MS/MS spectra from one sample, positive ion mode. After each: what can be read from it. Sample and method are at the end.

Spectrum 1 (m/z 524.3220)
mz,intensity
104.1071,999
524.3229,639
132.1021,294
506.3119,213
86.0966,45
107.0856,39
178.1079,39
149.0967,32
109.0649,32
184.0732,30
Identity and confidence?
Ion formula probably C28H46NO8+. Retention 469 s.
Annotated peaks: 86.0966 C5H12N+; 104.1071 C5H14NO+; 132.1021 C6H14NO2+; 506.3119 C28H44NO7+ (loss of H2O); 524.3229 precursor

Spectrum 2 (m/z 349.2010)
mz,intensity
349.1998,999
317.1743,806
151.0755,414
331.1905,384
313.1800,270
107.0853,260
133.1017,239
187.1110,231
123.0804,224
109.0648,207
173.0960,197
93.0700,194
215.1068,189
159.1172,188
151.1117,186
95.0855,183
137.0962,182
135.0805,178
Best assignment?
The ion is C20H29O5+. Retention 469 s.
Annotated peaks: 93.0700 C7H9+; 95.0855 C7H11+; 107.0853 C8H11+; 109.0648 C7H9O+; 123.0804 C8H11O+; 133.1017 C10H13+; 135.0805 C9H11O+; 137.0962 C9H13O+; 151.0755 C9H11O2+; 151.1117 C10H15O+; 159.1172 C12H15+; 173.0960 C12H13O+; 187.1110 C13H15O+; 215.1068 C14H15O2+; 313.1800 C20H25O3+ (loss of 2 H2O); 317.1743 C19H25O4+ (loss of CH4O); 331.1905 C20H27O4+ (loss of H2O); 349.1998 precursor

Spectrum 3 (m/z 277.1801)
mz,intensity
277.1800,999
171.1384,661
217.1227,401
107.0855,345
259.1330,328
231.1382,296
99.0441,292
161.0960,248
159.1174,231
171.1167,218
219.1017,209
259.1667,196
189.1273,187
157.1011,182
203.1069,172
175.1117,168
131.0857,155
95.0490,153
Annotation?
The ion is C17H25O3+. Retention 467 s.
Annotated peaks: 95.0490 C6H7O+; 99.0441 C5H7O2+; 107.0855 C8H11+; 131.0857 C10H11+; 157.1011 C12H13+; 159.1174 C12H15+; 161.0960 C11H13O+; 171.1167 C13H15+; 171.1384 C10H19O2+; 175.1117 C12H15O+; 189.1273 C13H17O+ (loss of C4H8O2); 203.1069 C13H15O2+ (loss of C4H10O); 217.1227 C14H17O2+ (loss of C3H8O); 219.1017 C13H15O3+ (loss of C4H10); 231.1382 C15H19O2+ (loss of C2H6O); 277.1800 precursor

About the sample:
Source given for the study: Ocean Environmental Samples
Acquired on: Q Exactive
Method: Q Exactive
Project: 220420 EcoHABMBARI0421 EnvMetabOrbi
